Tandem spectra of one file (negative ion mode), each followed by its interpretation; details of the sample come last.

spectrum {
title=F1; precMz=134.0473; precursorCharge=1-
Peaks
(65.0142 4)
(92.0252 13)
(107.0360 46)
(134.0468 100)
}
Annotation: Adenine, C5H5N5, [M-H]-, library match (level 2). SMILES Nc1ncnc2[nH]cnc12. Elutes at 5.0 min. Energy setting: 35.
Fragment ions: 65.0142 = C3HN2- loss of C2H3N3; 92.0252 = C4H2N3- loss of CH2N2; 107.0360 = C4H3N4- loss of HCN; 134.0468 = C5H4N5- (precursor)

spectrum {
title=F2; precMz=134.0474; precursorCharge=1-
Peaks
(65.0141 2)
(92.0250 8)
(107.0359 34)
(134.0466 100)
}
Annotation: C5H5N5, seen as [M-H]-; assigned to Adenine, Nc1nc[nH]c2ncnc1-2. Elutes at 5.0 min. Energy setting: 35.
Ranked candidates for C5H5N5 [M-H]-: Adenine, Nc1nc[nH]c2ncnc1-2 (0.95); not listed (0.05)
Fragment ions: 65.0141 = C3HN2- loss of C2H3N3; 92.0250 = C4H2N3- loss of CH2N2; 107.0359 = C4H3N4- loss of HCN; 134.0466 = C5H4N5- (precursor)

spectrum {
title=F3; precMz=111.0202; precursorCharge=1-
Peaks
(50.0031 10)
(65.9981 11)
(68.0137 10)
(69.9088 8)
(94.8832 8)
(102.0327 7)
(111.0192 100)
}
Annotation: Ion C4H3N2O2-, likely [M-H]- of C4H4N2O2; structure open. Elutes at 5.0 min. Energy setting: 35.
Ranked candidates for C4H4N2O2 [M-H]-: Cellocidin, NC(=O)C#CC(N)=O (0.18); 4-hydroxy-1H-pyrimidin-6-one, O=c1cc(O)nc[nH]1 (0.07); Uracil, O=c1cc[nH]c(=O)[nH]1 (0.07); not listed (0.68)
Fragment ions: 50.0031 = C3N- loss of CH3NO2; 65.9981 = C3NO- loss of CH3NO; 68.0137 = C3H2NO- loss of HNCO; 111.0192 = C4H3N2O2- (precursor)

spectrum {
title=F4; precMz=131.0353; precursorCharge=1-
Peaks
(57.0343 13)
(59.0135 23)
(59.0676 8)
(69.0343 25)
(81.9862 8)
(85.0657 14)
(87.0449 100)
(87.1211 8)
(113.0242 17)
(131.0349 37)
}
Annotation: Composition C5H7O4-; not identified further. Elutes at 5.1 min. Energy setting: 35.
Fragment ions: 57.0343 = C3H5O- loss of C2H2O3; 59.0135 = C2H3O2- loss of C3H4O2; 69.0343 = C4H5O- loss of CH2O3; 87.0449 = C4H7O2- loss of CO2; 113.0242 = C5H5O3- loss of H2O; 131.0349 = C5H7O4- (precursor)

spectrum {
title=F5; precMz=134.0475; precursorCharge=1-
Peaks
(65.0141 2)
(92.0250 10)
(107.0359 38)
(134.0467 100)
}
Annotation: C5H5N5, seen as [M-H]-; assigned to Adenine, Nc1nc[nH]c2ncnc1-2. Elutes at 5.1 min. Energy setting: 35.
Ranked candidates for C5H5N5 [M-H]-: Adenine, Nc1nc[nH]c2ncnc1-2 (0.95); not listed (0.05)
Fragment ions: 65.0141 = C3HN2- loss of C2H3N3; 92.0250 = C4H2N3- loss of CH2N2; 107.0359 = C4H3N4- loss of HCN; 134.0467 = C5H4N5- (precursor)

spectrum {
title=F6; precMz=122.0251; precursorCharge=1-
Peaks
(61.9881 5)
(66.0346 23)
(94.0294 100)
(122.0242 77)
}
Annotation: Ion C6H4NO2-, likely [M-H]- of C6H5NO2; structure open. Elutes at 5.1 min. Energy setting: 35.
Ranked candidates for C6H5NO2 [M-H]-: 1H-pyrrole-2,5-dicarbaldehyde, O=Cc1ccc(C=O)[nH]1 (0.11); 1H-pyrrole-2,4-dicarbaldehyde, O=Cc1c[nH]c(C=O)c1 (0.11); 1H-pyrrole-2,3-dicarbaldehyde, O=Cc1cc[nH]c1C=O (0.04); not listed (0.74)
Fragment ions: 66.0346 = C4H4N- loss of C2O2; 94.0294 = C5H4NO- loss of CO; 122.0242 = C6H4NO2- (precursor)

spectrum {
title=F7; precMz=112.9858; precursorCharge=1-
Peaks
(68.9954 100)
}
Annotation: Ion C2F3O2-, likely [M-H]- of C2HF3O2; structure open. Likely class: Carboxylic acids and derivatives. Elutes at 5.1 min. Energy setting: 35.
Ranked candidates for C2HF3O2 [M-H]-: Trifluoroacetic acid, O=C(O)C(F)(F)F (0.50); not listed (0.50)
Fragment ions: 68.9954 = CF3- loss of CO2

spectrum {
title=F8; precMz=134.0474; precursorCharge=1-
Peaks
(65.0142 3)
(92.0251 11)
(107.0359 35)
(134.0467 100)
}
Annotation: C5H5N5, seen as [M-H]-; assigned to Adenine, Nc1nc[nH]c2ncnc1-2. Elutes at 5.1 min. Energy setting: 35.
Ranked candidates for C5H5N5 [M-H]-: Adenine, Nc1nc[nH]c2ncnc1-2 (0.95); not listed (0.05)
Fragment ions: 65.0142 = C3HN2- loss of C2H3N3; 92.0251 = C4H2N3- loss of CH2N2; 107.0359 = C4H3N4- loss of HCN; 134.0467 = C5H4N5- (precursor)

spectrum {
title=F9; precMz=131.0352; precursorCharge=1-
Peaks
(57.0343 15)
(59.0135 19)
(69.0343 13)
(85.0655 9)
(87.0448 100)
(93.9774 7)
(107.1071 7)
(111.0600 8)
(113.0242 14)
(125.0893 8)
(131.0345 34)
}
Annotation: Composition C5H7O4-; not identified further. Elutes at 5.1 min. Energy setting: 35.
Fragment ions: 57.0343 = C3H5O- loss of C2H2O3; 59.0135 = C2H3O2- loss of C3H4O2; 69.0343 = C4H5O- loss of CH2O3; 87.0448 = C4H7O2- loss of CO2; 113.0242 = C5H5O3- loss of H2O; 131.0345 = C5H7O4- (precursor)

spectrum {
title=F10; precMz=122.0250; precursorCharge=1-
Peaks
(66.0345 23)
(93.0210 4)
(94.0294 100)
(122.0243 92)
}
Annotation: Ion C6H4NO2-, likely [M-H]- of C6H5NO2; structure open. Elutes at 5.1 min. Energy setting: 35.
Ranked candidates for C6H5NO2 [M-H]-: 5-hydroxypyridine-2-carbaldehyde, O=Cc1ccc(O)cn1 (0.12); 4-oxo-1H-pyridine-3-carbaldehyde, O=Cc1c[nH]ccc1=O (0.04); 4-oxo-1H-pyridine-2-carbaldehyde, O=Cc1cc(=O)cc[nH]1 (0.04); 1H-pyrrole-2,5-dicarbaldehyde, O=Cc1ccc(C=O)[nH]1 (0.03); not listed (0.77)
Fragment ions: 66.0345 = C4H4N- loss of C2O2; 94.0294 = C5H4NO- loss of CO; 122.0243 = C6H4NO2- (precursor)

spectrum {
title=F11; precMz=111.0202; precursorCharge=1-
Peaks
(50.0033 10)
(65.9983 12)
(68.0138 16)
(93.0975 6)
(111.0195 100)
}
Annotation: Ion C4H3N2O2-, likely [M-H]- of C4H4N2O2; structure open. Elutes at 5.2 min. Energy setting: 35.
Ranked candidates for C4H4N2O2 [M-H]-: Uracil, O=c1cc[nH]c(=O)[nH]1 (0.27); 3-cyano-2-hydroxyprop-2-enamide, N#CC=C(O)C(N)=O (0.05); 4-hydroxy-1H-pyrimidin-6-one, O=c1cc(O)nc[nH]1 (0.05); not listed (0.63)
Fragment ions: 50.0033 = C3N- loss of CH3NO2; 65.9983 = C3NO- loss of CH3NO; 68.0138 = C3H2NO- loss of HNCO; 111.0195 = C4H3N2O2- (precursor)

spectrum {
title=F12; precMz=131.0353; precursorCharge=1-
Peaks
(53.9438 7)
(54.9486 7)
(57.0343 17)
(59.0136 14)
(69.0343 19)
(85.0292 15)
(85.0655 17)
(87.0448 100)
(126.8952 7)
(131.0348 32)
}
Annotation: Composition C5H7O4-; not identified further. Elutes at 5.2 min. Energy setting: 35.
Fragment ions: 57.0343 = C3H5O- loss of C2H2O3; 59.0136 = C2H3O2- loss of C3H4O2; 69.0343 = C4H5O- loss of CH2O3; 85.0292 = C4H5O2- loss of CH2O2; 87.0448 = C4H7O2- loss of CO2; 131.0348 = C5H7O4- (precursor)

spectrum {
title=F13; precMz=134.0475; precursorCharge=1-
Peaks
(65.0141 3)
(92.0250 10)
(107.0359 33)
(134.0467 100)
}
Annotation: C5H5N5, seen as [M-H]-; assigned to Adenine, Nc1nc[nH]c2ncnc1-2. Elutes at 5.2 min. Energy setting: 35.
Ranked candidates for C5H5N5 [M-H]-: Adenine, Nc1nc[nH]c2ncnc1-2 (0.95); not listed (0.05)
Fragment ions: 65.0141 = C3HN2- loss of C2H3N3; 92.0250 = C4H2N3- loss of CH2N2; 107.0359 = C4H3N4- loss of HCN; 134.0467 = C5H4N5- (precursor)

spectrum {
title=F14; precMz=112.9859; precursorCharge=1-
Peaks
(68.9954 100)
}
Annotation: Ion C2F3O2-, likely [M-H]- of C2HF3O2; structure open. Likely class: Carboxylic acids and derivatives. Elutes at 5.2 min. Energy setting: 35.
Ranked candidates for C2HF3O2 [M-H]-: Trifluoroacetic acid, O=C(O)C(F)(F)F (0.50); not listed (0.50)
Fragment ions: 68.9954 = CF3- loss of CO2

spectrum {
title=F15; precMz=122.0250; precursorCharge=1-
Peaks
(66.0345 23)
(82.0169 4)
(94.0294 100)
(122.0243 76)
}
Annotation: Ion C6H4NO2-, likely [M-H]- of C6H5NO2; structure open. Elutes at 5.2 min. Energy setting: 35.
Ranked candidates for C6H5NO2 [M-H]-: 1H-pyrrole-2,5-dicarbaldehyde, O=Cc1ccc(C=O)[nH]1 (0.11); 1H-pyrrole-2,4-dicarbaldehyde, O=Cc1c[nH]c(C=O)c1 (0.11); 1H-pyrrole-2,3-dicarbaldehyde, O=Cc1cc[nH]c1C=O (0.04); not listed (0.74)
Fragment ions: 66.0345 = C4H4N- loss of C2O2; 94.0294 = C5H4NO- loss of CO; 122.0243 = C6H4NO2- (precursor)

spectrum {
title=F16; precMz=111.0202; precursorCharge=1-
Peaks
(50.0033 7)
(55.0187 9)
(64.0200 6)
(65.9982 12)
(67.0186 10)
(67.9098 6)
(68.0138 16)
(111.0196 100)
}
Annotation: Composition C4H3N2O2-; not identified further. Elutes at 5.2 min. Energy setting: 35.
Fragment ions: 50.0033 = C3N- loss of CH3NO2; 55.0187 = C3H3O- loss of CN2O; 65.9982 = C3NO- loss of CH3NO; 68.0138 = C3H2NO- loss of HNCO; 111.0196 = C4H3N2O2- (precursor)

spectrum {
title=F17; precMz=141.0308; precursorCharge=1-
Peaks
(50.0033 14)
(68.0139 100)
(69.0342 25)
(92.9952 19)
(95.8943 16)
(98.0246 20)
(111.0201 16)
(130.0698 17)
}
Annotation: Ion C5H5N2O3-, likely [M-H]- of C5H6N2O3; structure open. Elutes at 5.2 min. Energy setting: 35.
Ranked candidates for C5H6N2O3 [M-H]-: 5-hydroxymethyluracil, OCc1cnc(O)nc1O (0.18); 1-(hydroxymethyl)pyrimidine-2,4-dione, O=c1ccn(CO)c(=O)[nH]1 (0.03); not listed (0.79)
Fragment ions: 50.0033 = C3N- loss of C2H5NO3; 68.0139 = C3H2NO- loss of C2H3NO2; 69.0342 = C4H5O- loss of CN2O2; 98.0246 = C4H4NO2- loss of HNCO; 111.0201 = C4H3N2O2- loss of CH2O

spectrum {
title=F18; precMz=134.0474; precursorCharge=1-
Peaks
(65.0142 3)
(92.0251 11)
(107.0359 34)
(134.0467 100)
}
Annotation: Adenine, C5H5N5, [M-H]-, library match (level 2). SMILES Nc1ncnc2[nH]cnc12 Stereochemistry is not determined. Compound class: Imidazopyrimidines. Elutes at 5.2 min. Energy setting: 35.
Fragment ions: 65.0142 = C3HN2- loss of C2H3N3; 92.0251 = C4H2N3- loss of CH2N2; 107.0359 = C4H3N4- loss of HCN; 134.0467 = C5H4N5- (precursor)

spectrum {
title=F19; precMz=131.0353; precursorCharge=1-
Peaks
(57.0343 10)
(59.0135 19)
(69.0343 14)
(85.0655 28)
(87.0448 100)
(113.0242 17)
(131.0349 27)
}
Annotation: Composition C5H7O4-; not identified further. Elutes at 5.2 min. Energy setting: 35.
Fragment ions: 57.0343 = C3H5O- loss of C2H2O3; 59.0135 = C2H3O2- loss of C3H4O2; 69.0343 = C4H5O- loss of CH2O3; 87.0448 = C4H7O2- loss of CO2; 113.0242 = C5H5O3- loss of H2O; 131.0349 = C5H7O4- (precursor)

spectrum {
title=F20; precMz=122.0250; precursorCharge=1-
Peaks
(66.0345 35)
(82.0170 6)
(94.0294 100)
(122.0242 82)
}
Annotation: Ion C6H4NO2-, likely [M-H]- of C6H5NO2; structure open. Elutes at 5.3 min. Energy setting: 35.
Ranked candidates for C6H5NO2 [M-H]-: 3-Hydroxyisonicotinaldehyde, O=Cc1ccncc1O (0.12); 4-oxo-1H-pyridine-2-carbaldehyde, O=Cc1cc(=O)cc[nH]1 (0.05); 1-ethenylpyrrole-2,3-dione, C=CN1C=CC(=O)C1=O (0.04); not listed (0.79)
Fragment ions: 66.0345 = C4H4N- loss of C2O2; 94.0294 = C5H4NO- loss of CO; 122.0242 = C6H4NO2- (precursor)

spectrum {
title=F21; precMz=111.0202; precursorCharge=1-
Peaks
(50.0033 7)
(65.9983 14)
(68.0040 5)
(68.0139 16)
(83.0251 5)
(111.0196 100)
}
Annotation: Ion C4H3N2O2-, likely [M-H]- of C4H4N2O2; structure open. Elutes at 5.3 min. Energy setting: 35.
Ranked candidates for C4H4N2O2 [M-H]-: Uracil, O=c1cc[nH]c(=O)[nH]1 (0.27); Cellocidin, NC(=O)C#CC(N)=O (0.05); 2-cyano-3-hydroxyprop-2-enamide, N#CC(=CO)C(N)=O (0.05); not listed (0.63)
Fragment ions: 50.0033 = C3N- loss of CH3NO2; 65.9983 = C3NO- loss of CH3NO; 68.0139 = C3H2NO- loss of HNCO; 83.0251 = C3H3N2O- loss of CO; 111.0196 = C4H3N2O2- (precursor)

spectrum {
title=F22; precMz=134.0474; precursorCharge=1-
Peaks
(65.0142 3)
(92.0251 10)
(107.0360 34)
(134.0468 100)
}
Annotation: C5H5N5, seen as [M-H]-; assigned to Adenine, Nc1nc[nH]c2ncnc1-2. Elutes at 5.3 min. Energy setting: 35.
Ranked candidates for C5H5N5 [M-H]-: Adenine, Nc1nc[nH]c2ncnc1-2 (0.95); not listed (0.05)
Fragment ions: 65.0142 = C3HN2- loss of C2H3N3; 92.0251 = C4H2N3- loss of CH2N2; 107.0360 = C4H3N4- loss of HCN; 134.0468 = C5H4N5- (precursor)

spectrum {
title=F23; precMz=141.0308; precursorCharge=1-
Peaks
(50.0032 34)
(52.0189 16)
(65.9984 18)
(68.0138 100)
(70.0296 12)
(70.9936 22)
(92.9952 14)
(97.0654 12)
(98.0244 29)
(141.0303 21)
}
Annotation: Ion C5H5N2O3-, likely [M-H]- of C5H6N2O3; structure open. Elutes at 5.3 min. Energy setting: 35.
Ranked candidates for C5H6N2O3 [M-H]-: 5-hydroxymethyluracil, OCc1cnc(O)nc1O (0.17); 1-(hydroxymethyl)pyrimidine-2,4-dione, O=c1ccn(CO)c(=O)[nH]1 (0.03); not listed (0.80)
Fragment ions: 50.0032 = C3N- loss of C2H5NO3; 52.0189 = C3H2N- loss of C2H3NO3; 65.9984 = C3NO- loss of C2H5NO2; 68.0138 = C3H2NO- loss of C2H3NO2; 70.0296 = C3H4NO- loss of C2HNO2; 98.0244 = C4H4NO2- loss of HNCO; 141.0303 = C5H5N2O3- (precursor)

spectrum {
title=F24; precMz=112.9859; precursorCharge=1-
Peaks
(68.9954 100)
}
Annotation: Ion C2F3O2-, likely [M-H]- of C2HF3O2; structure open. Likely class: Carboxylic acids and derivatives. Elutes at 5.4 min. Energy setting: 35.
Ranked candidates for C2HF3O2 [M-H]-: Trifluoroacetic acid, O=C(O)C(F)(F)F (0.50); not listed (0.50)
Fragment ions: 68.9954 = CF3- loss of CO2

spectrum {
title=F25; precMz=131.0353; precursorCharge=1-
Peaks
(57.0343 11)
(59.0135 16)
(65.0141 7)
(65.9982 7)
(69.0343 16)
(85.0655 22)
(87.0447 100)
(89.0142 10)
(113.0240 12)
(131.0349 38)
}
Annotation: Composition C5H7O4-; not identified further. Elutes at 5.4 min. Energy setting: 35.
Fragment ions: 57.0343 = C3H5O- loss of C2H2O3; 59.0135 = C2H3O2- loss of C3H4O2; 69.0343 = C4H5O- loss of CH2O3; 87.0447 = C4H7O2- loss of CO2; 113.0240 = C5H5O3- loss of H2O; 131.0349 = C5H7O4- (precursor)

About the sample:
Source: Homo sapiens
MS platform: Thermo Orbitrap Fusion Lumos Tribrid
Material: pre-infusion CD19 CAR-T cells
Method: reversed-phase negative mode
Clinical group: leukemia
Sample: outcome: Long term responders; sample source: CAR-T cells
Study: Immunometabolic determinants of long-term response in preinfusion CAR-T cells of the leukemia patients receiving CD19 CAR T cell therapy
